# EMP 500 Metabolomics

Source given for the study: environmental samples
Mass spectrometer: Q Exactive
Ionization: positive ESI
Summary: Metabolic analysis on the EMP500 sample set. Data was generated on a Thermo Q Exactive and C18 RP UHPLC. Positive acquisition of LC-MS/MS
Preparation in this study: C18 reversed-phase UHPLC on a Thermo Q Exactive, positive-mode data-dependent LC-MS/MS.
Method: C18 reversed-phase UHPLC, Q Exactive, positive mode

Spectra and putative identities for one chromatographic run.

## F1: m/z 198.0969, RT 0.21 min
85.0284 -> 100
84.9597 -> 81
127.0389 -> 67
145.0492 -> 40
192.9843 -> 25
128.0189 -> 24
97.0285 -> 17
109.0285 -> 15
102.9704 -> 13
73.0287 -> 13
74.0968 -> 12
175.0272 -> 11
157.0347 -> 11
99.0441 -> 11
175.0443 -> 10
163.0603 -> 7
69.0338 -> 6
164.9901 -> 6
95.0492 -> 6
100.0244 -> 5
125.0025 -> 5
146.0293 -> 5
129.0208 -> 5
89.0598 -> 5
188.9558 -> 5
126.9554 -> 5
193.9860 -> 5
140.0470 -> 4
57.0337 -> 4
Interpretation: Composition C6H16NO6+; not identified further.
Assigned peaks: 163.0603 C6H11O5+ (loss of H2O + NH3) | 145.0492 C6H9O4+ (loss of 2 H2O + NH3) | 128.0189 CH6NO6+ (loss of C5H10) | 127.0389 C6H7O3+ (loss of H9NO3) | 109.0285 C6H5O2+ (loss of H11NO4) | 99.0441 C5H7O2+ (loss of CH9NO4) | 97.0285 C5H5O2+ | 89.0598 C4H9O2+ | 85.0284 C4H5O2+ | 74.0968 C4H12N+ | 73.0287 C3H5O2+ | 69.0338 C4H5O+ | 57.0337 C3H5O+

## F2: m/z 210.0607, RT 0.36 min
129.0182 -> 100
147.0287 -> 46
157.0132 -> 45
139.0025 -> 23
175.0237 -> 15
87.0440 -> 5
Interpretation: [M+NH4]+ of Citric acid (C6H8O7); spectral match. O=C(O)CC(O)(CC(=O)O)C(=O)O No standard was run, so an isomer is possible. Class: Carboxylic acids and derivatives.
Assigned peaks: 175.0237 C6H7O6+ (loss of H2O + NH3) | 157.0132 C6H5O5+ (loss of 2 H2O + NH3) | 147.0287 C5H7O5+ (loss of CH5NO2) | 129.0182 C5H5O4+ (loss of CH7NO3)

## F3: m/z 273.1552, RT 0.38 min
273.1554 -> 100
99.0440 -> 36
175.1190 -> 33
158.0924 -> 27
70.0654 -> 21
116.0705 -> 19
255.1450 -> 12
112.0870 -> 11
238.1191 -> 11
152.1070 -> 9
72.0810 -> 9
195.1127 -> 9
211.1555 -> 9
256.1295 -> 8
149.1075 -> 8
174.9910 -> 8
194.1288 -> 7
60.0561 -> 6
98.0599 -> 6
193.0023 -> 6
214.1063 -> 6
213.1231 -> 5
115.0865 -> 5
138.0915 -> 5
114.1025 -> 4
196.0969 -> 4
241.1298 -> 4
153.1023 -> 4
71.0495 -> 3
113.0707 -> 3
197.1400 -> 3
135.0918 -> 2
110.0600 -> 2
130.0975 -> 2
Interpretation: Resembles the [M+H]+ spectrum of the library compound (CCC=CC(=O)NC(CCCNC(=N)N)C(=O)O, m/z 257.1608); the precursor differs by +O. Likely C11H20N4O4, observed as [M+H]+. The formula is firmer than the structure.
Assigned peaks: 273.1554 precursor | 256.1295 C11H18N3O4+ (loss of NH3) | 255.1450 C11H19N4O3+ (loss of H2O) | 213.1231 C10H17N2O3+ (loss of CH4N2O) | 195.1127 C10H15N2O2+ (loss of CH6N2O2) | 194.1288 C10H16N3O+ (loss of CH5NO3) | 175.1190 C6H15N4O2+ (loss of C5H6O2) | 158.0924 C6H12N3O2+ | 152.1070 C9H14NO+ | 138.0915 C8H12NO+ | 130.0975 C5H12N3O+ | 116.0705 C5H10NO2+ | 115.0865 C5H11N2O+ | 114.1025 C5H12N3+ | 113.0707 C5H9N2O+ | 112.0870 C5H10N3+ | 99.0440 C5H7O2+ | 98.0599 C5H8NO+ | 72.0810 C4H10N+ | 71.0495 C4H7O+ | 70.0654 C4H8N+

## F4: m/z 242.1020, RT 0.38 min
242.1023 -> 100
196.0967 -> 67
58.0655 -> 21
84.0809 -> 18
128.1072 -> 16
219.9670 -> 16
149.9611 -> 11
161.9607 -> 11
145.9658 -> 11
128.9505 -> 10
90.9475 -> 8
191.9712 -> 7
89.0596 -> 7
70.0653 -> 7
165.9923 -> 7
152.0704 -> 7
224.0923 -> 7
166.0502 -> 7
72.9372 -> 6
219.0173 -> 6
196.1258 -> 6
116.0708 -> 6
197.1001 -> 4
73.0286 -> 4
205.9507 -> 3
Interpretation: Composition C11H16NO5+; not identified further. Likely class: Carboxylic acids and derivatives.
Chance of each structure for C11H15NO5 [M+H]+: 0.13 COC1=C(OC)C(=O)C(N(C)C)=C(CO)C1=O | 0.87 not listed
Assigned peaks: 242.1023 precursor | 224.0923 C11H14NO4+ (loss of H2O) | 196.0967 C10H14NO3+ (loss of CH2O2) | 166.0502 C8H8NO3+ (loss of C3H8O2) | 152.0704 C8H10NO2+ (loss of C3H6O3) | 128.1072 C7H14NO+ | 116.0708 C5H10NO2+ | 89.0596 C4H9O2+ | 84.0809 C5H10N+ | 73.0286 C3H5O2+ | 70.0653 C4H8N+ | 58.0655 C3H8N+

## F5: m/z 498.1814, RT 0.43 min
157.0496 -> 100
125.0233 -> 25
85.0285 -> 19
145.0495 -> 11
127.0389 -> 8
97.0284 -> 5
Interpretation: Level 3: related to the [M+NH4]+ ion of Orcinol gentiobioside, Cc1cc(O)cc(OC2OC(COC3OC(CO)C(O)C(O)C3O)C(O)C(O)C2O)c1, with +O2 (+31.9898 Da). Ion C19H32NO14+, neutral C19H28O14. Treat the relationship as a lead only.
Assigned peaks: 157.0496 C7H9O4+ | 145.0495 C6H9O4+ | 127.0389 C6H7O3+ | 97.0284 C5H5O2+ | 85.0285 C4H5O2+

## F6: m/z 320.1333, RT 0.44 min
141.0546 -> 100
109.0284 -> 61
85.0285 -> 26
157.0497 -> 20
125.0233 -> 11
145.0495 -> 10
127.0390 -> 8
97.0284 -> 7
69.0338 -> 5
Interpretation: C13H22NO8+; most likely C13H18O8 as [M+NH4]+. No structure assigned. Likely class: Organooxygen compounds.
Chance of each structure for C13H18O8 [M+NH4]+: 0.26 Methoxybenzenediol + O-Hex, COc1cc(O)ccc1OC1OC(CO)C(O)C(O)C1O | 0.13 COc1cc(O)cc(OC2OC(CO)C(O)C(O)C2O)c1 | 0.12 Tachioside, COc1cc(OC2OC(CO)C(O)C(O)C2O)ccc1O | 0.07 COc1ccc(O)c(OC2OC(CO)C(O)C(O)C2O)c1 | 0.06 COc1c(O)cccc1OC1OC(CO)C(O)C(O)C1O | 0.36 not listed
Assigned peaks: 157.0497 C7H9O4+ | 145.0495 C6H9O4+ | 141.0546 C7H9O3+ | 127.0390 C6H7O3+ | 125.0233 C6H5O3+ | 109.0284 C6H5O2+ | 97.0284 C5H5O2+ | 85.0285 C4H5O2+ | 69.0338 C4H5O+

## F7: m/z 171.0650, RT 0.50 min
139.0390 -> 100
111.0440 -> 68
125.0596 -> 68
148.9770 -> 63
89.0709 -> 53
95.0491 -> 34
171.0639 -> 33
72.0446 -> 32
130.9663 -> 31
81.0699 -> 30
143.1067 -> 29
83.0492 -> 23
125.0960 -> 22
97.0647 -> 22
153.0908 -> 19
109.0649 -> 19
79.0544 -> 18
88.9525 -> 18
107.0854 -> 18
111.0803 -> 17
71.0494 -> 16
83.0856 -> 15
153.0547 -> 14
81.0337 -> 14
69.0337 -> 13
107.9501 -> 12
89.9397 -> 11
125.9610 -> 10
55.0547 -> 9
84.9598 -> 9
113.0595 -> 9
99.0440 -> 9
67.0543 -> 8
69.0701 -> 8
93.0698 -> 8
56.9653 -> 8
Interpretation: C8H11O4+; most likely C8H10O4 as [M+H]+. No structure assigned.
Assigned peaks: 171.0639 precursor | 153.0547 C8H9O3+ (loss of H2O) | 139.0390 C7H7O3+ (loss of CH4O) | 125.0596 C7H9O2+ (loss of CH2O2) | 113.0595 C6H9O2+ (loss of C2H2O2) | 111.0440 C6H7O2+ (loss of C2H4O2) | 109.0649 C7H9O+ (loss of CH2O3) | 99.0440 C5H7O2+ (loss of C3H4O2) | 97.0647 C6H9O+ (loss of C2H2O3) | 95.0491 C6H7O+ (loss of C2H4O3) | 93.0698 C7H9+ (loss of CH2O4) | 83.0856 C6H11+ (loss of C2O4) | 83.0492 C5H7O+ (loss of C3H4O3) | 81.0699 C6H9+ (loss of C2H2O4) | 81.0337 C5H5O+ (loss of C3H6O3) | 79.0544 C6H7+ (loss of C2H4O4) | 71.0494 C4H7O+ | 69.0701 C5H9+ | 69.0337 C4H5O+ | 67.0543 C5H7+ | 55.0547 C4H7+

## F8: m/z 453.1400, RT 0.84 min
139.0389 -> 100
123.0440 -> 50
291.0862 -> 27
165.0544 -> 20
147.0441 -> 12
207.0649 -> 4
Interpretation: C21H25O11+; most likely C21H24O11 as [M+H]+. No structure assigned. Likely class: Flavonoids.
Chance of each structure for C21H24O11 [M+H]+: 0.50 Catechin 7-O-glucopyranoside, OCC1OC(Oc2cc(O)c3c(c2)OC(c2ccc(O)c(O)c2)C(O)C3)C(O)C(O)C1O | 0.17 Catechin-5-O-glucoside, OCC1OC(Oc2cc(O)cc3c2CC(O)C(c2ccc(O)c(O)c2)O3)C(O)C(O)C1O | 0.07 Catechin 4'-O-glucopyranoside, OCC1OC(Oc2ccc(C3Oc4cc(O)cc(O)c4CC3O)cc2O)C(O)C(O)C1O | 0.05 Catechin 3'-glucoside, OCC1OC(Oc2cc(C3Oc4cc(O)cc(O)c4CC3O)ccc2O)C(O)C(O)C1O | 0.21 not listed
Assigned peaks: 291.0862 C15H15O6+ | 207.0649 C11H11O4+ | 165.0544 C9H9O3+ | 147.0441 C9H7O2+ | 139.0389 C7H7O3+ | 123.0440 C7H7O2+

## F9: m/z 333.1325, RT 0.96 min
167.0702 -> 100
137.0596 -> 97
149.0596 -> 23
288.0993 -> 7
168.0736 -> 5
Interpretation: Composition C18H21O6+; not identified further.
Assigned peaks: 167.0702 C9H11O3+ | 149.0596 C9H9O2+ | 137.0596 C8H9O2+

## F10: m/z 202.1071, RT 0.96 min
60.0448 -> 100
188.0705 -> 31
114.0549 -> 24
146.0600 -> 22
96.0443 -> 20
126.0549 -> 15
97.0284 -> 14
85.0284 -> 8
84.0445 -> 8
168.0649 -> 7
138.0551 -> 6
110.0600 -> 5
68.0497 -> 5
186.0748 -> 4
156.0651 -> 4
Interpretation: Composition C9H16NO4+; not identified further.
Assigned peaks: 168.0649 C8H10NO3+ (loss of CH6O) | 156.0651 C7H10NO3+ (loss of C2H6O) | 138.0551 C7H8NO2+ (loss of C2H8O2) | 126.0549 C6H8NO2+ (loss of C3H8O2) | 114.0549 C5H8NO2+ (loss of C4H8O2) | 110.0600 C6H8NO+ (loss of C3H8O3) | 97.0284 C5H5O2+ | 96.0443 C5H6NO+ | 85.0284 C4H5O2+ | 84.0445 C4H6NO+ | 68.0497 C4H6N+ | 60.0448 C2H6NO+

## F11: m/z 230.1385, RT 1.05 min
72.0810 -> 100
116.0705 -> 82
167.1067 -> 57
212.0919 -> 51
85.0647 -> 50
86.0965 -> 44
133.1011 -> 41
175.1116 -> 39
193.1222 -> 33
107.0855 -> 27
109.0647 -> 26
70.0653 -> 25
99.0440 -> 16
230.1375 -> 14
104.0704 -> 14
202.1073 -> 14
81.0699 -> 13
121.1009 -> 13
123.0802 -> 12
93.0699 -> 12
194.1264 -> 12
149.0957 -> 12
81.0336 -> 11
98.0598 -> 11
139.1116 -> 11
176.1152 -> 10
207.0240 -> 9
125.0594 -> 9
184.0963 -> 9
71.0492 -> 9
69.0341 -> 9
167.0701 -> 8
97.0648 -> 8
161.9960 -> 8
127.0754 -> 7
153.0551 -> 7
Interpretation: Composition C11H20NO4+; not identified further.
Assigned peaks: 230.1375 precursor | 202.1073 C9H16NO4+ (loss of C2H4) | 184.0963 C9H14NO3+ (loss of C2H6O) | 167.1067 C10H15O2+ (loss of CH5NO2) | 167.0701 C9H11O3+ (loss of C2H9NO) | 153.0551 C8H9O3+ (loss of C3H11NO) | 149.0957 C10H13O+ (loss of CH7NO3) | 139.1116 C9H15O+ (loss of C2H5NO3) | 133.1011 C10H13+ (loss of CH7NO4) | 127.0754 C7H11O2+ | 125.0594 C7H9O2+ | 123.0802 C8H11O+ | 121.1009 C9H13+ | 109.0647 C7H9O+ | 107.0855 C8H11+ | 99.0440 C5H7O2+ | 97.0648 C6H9O+ | 93.0699 C7H9+ | 85.0647 C5H9O+ | 81.0699 C6H9+ | 81.0336 C5H5O+ | 71.0492 C4H7O+ | 69.0341 C4H5O+

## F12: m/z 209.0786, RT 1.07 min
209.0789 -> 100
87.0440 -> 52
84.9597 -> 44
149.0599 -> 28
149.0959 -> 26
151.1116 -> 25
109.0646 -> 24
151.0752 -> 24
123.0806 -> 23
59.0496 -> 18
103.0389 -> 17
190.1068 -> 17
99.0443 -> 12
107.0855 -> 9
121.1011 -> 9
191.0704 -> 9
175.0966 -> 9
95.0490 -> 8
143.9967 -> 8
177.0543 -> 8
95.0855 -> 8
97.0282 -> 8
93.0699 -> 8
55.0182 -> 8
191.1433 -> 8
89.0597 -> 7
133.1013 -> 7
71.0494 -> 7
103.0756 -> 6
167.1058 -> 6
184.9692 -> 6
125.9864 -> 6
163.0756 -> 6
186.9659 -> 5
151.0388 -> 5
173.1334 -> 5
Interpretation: Composition C9H14NaO4+; not identified further. Another ion of the same compound would help confirm this.
Assigned peaks: 209.0789 precursor | 151.0752 C9H11O2+ (loss of H3NaO2) | 149.0599 C9H9O2+ (loss of H5NaO2) | 123.0806 C8H11O+ (loss of CH3NaO3) | 109.0646 C7H9O+ | 107.0855 C8H11+ | 103.0756 C5H11O2+ | 103.0389 C4H7O3+ | 99.0443 C5H7O2+ | 97.0282 C5H5O2+ | 95.0855 C7H11+ | 95.0490 C6H7O+ | 93.0699 C7H9+ | 89.0597 C4H9O2+ | 87.0440 C4H7O2+ | 71.0494 C4H7O+ | 59.0496 C3H7O+ | 55.0182 C3H3O+

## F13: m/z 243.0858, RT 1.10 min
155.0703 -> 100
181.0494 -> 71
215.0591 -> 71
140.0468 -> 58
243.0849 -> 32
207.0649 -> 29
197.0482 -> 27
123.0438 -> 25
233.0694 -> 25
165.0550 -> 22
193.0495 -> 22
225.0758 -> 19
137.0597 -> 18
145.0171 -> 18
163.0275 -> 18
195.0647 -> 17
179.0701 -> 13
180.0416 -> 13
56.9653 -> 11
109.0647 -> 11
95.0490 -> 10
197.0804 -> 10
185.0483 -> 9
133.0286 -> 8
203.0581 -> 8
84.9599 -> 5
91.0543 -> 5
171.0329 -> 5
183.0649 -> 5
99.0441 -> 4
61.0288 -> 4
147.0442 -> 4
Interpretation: C11H15O6+; most likely C11H14O6 as [M+H]+. No structure assigned. Likely class: Organooxygen compounds.
Chance of each structure for C11H14O6 [M+H]+: 0.48 2,3-dihydroxy-1-(4-hydroxy-3,5-dimethoxyphenyl)propan-1-one, COc1cc(C(=O)C(O)CO)cc(OC)c1O | 0.04 methyl 2-hydroxy-2-(4-hydroxy-3,5-dimethoxyphenyl)acetate, COC(=O)C(O)c1cc(OC)c(O)c(OC)c1 | 0.48 not listed
Assigned peaks: 243.0849 precursor | 225.0758 C11H13O5+ (loss of H2O) | 207.0649 C11H11O4+ (loss of 2 H2O) | 197.0804 C10H13O4+ (loss of CH2O2) | 195.0647 C10H11O4+ (loss of CH4O2) | 193.0495 C10H9O4+ (loss of CH6O2) | 183.0649 C9H11O4+ (loss of C2H4O2) | 181.0494 C9H9O4+ (loss of C2H6O2) | 180.0416 C9H8O4+• | 179.0701 C10H11O3+ (loss of CH2O2 + H2O) | 165.0550 C9H9O3+ (loss of C2H6O3) | 155.0703 C8H11O3+ (loss of C3H4O3) | 147.0442 C9H7O2+ (loss of C2H8O4) | 140.0468 C7H8O3+• | 137.0597 C8H9O2+ | 133.0286 C8H5O2+ | 123.0438 C7H7O2+ | 109.0647 C7H9O+ | 99.0441 C5H7O2+ | 95.0490 C6H7O+ | 91.0543 C7H7+ | 61.0288 C2H5O2+

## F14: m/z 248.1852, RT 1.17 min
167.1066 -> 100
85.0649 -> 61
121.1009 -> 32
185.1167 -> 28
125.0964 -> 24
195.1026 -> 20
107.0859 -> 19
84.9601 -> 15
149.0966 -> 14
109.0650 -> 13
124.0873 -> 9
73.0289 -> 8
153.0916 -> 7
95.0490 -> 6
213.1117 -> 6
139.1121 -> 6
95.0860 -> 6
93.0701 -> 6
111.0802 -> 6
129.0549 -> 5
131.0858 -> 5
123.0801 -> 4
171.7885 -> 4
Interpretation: C12H26NO4+; most likely C12H22O4 as [M+NH4]+. No structure assigned.
Assigned peaks: 185.1167 C10H17O3+ (loss of C2H9NO) | 167.1066 C10H15O2+ (loss of C2H11NO2) | 153.0916 C9H13O2+ (loss of C3H13NO2) | 149.0966 C10H13O+ (loss of C2H13NO3) | 139.1121 C9H15O+ | 131.0858 C10H11+ | 129.0549 C6H9O3+ | 125.0964 C8H13O+ | 123.0801 C8H11O+ | 121.1009 C9H13+ | 111.0802 C7H11O+ | 109.0650 C7H9O+ | 107.0859 C8H11+ | 95.0860 C7H11+ | 95.0490 C6H7O+ | 93.0701 C7H9+ | 85.0649 C5H9O+ | 73.0289 C3H5O2+

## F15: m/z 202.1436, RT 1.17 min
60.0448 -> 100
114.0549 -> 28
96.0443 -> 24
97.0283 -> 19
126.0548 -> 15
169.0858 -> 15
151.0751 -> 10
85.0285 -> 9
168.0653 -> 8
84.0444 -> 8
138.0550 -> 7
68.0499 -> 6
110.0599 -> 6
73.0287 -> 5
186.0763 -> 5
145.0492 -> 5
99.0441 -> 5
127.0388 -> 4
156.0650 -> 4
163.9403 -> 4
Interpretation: Composition C10H20NO3+; not identified further.
Assigned peaks: 114.0549 C5H8NO2+ (loss of C5H12O) | 110.0599 C6H8NO+ (loss of C4H12O2) | 99.0441 C5H7O2+ | 97.0283 C5H5O2+ | 96.0443 C5H6NO+ | 85.0285 C4H5O2+ | 84.0444 C4H6NO+ | 73.0287 C3H5O2+ | 68.0499 C4H6N+ | 60.0448 C2H6NO+

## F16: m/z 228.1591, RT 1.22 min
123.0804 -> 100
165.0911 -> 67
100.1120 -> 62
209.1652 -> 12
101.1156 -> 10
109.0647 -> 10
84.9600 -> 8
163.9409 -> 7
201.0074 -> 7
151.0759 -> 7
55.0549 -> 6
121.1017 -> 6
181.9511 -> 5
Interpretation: Composition C12H22NO3+; not identified further.
Assigned peaks: 165.0911 C10H13O2+ (loss of C2H9NO) | 151.0759 C9H11O2+ (loss of C3H11NO) | 123.0804 C8H11O+ | 121.1017 C9H13+ | 109.0647 C7H9O+ | 100.1120 C6H14N+ | 55.0549 C4H7+

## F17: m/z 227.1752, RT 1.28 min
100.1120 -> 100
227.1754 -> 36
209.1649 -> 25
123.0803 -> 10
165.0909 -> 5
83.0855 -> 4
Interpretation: Composition C12H23N2O2+; not identified further.
Assigned peaks: 227.1754 precursor | 209.1649 C12H21N2O+ (loss of H2O) | 123.0803 C8H11O+ | 100.1120 C6H14N+ | 83.0855 C6H11+

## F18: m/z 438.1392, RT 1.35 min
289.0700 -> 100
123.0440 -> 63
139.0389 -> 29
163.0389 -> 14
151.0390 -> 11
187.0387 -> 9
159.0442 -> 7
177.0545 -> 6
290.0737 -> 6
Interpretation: C20H24NO10+; most likely C20H20O10 as [M+NH4]+. No structure assigned. Likely class: Flavonoids.
Assigned peaks: 289.0700 C15H13O6+ | 187.0387 C11H7O3+ | 177.0545 C10H9O3+ | 163.0389 C9H7O3+ | 159.0442 C10H7O2+ | 151.0390 C8H7O3+ | 139.0389 C7H7O3+ | 123.0440 C7H7O2+
